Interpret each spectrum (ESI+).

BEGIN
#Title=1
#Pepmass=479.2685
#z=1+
95.086|13.9% = C7H11+;191.107|42.5% = C12H15O2+;203.108|19.6% = C13H15O2+;215.106|50.8% = C14H15O2+;
217.127|14.5%;239.144|11.5% = C17H19O+;257.157|17.0%;299.201|100.0% = C20H27O2+;
300.211|14.6%;317.211|21.8% = C20H29O3+
END
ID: Composition C26H39O8+; not identified further. Estimated probability 0.97. RT = 165 s.
Ranked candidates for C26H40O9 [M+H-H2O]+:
  CC(C)c1cc2c(c(O)c1OC1OC(CO)C(O)C(O)C1O)CC1(O)CCC(O)C(C)(C)C1CC2, p=27%
  none of these, p=73%

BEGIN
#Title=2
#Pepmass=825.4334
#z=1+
95.085|16.8% = C7H11+;109.102|16.0% = C8H13+;141.019|100.0% = C6H5O4+;149.133|16.1% = C11H17+;
177.042|14.1%;189.167|17.7%;261.187|16.1% = C17H25O2+;353.073|14.2% = C12H17O12+;
437.344|27.1%;455.354|62.4% = C30H47O3+
END
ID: Ion C42H65O16+, likely [M+H]+ of C42H64O16; structure open. Estimated probability 0.91. RT = 204 s

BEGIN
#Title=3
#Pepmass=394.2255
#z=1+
91.057|5.9%;159.047|60.7%;160.051|7.6%;177.056|47.4% = C10H9O3+;
179.071|4.9% = C10H11O3+;207.068|100.0%;208.073|6.5%;259.094|6.2%;
317.179|28.4%;345.177|4.9%
END
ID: Composition C21H32NO6+; not identified further. Class: Isocoumarans. Estimated probability 1.00. RT = 238 s

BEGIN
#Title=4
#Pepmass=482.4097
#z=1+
85.102|12.5% = C6H13+;89.061|19.2%;133.085|32.6%;151.095|13.5% = C6H15O4+;
177.115|27.6%;279.105|11.6%;283.175|100.0% = C12H27O7+;285.952|12.0%;
381.159|11.1%;465.386|15.7%
END
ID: Composition C25H56NO7+; not identified further. Class: Organooxygen compounds. Estimated probability 1.00. RT = 265 s

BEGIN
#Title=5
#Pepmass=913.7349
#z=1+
95.086|13.9% = C7H11+;135.116|15.0% = C10H15+;189.165|14.8% = C14H21+;191.180|35.5% = C14H23+;
203.180|25.0% = C15H23+;249.185|15.1% = C16H25O2+;411.365|12.6% = C29H47O+;439.358|100.0% = C30H47O2+;
440.361|25.2%;457.369|18.6% = C30H49O3+
END
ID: Composition C60H97O6+; not identified further. Estimated probability 0.96. RT = 284 s

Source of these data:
Mass spectrometer: Maxis II HD Bruker q-TOF
Run details: run type: standard; material: (2R)-8-ethyl-7-hydroxy-5-methoxy-2-methyl-2,3-dihydrochromen-4-one
Study: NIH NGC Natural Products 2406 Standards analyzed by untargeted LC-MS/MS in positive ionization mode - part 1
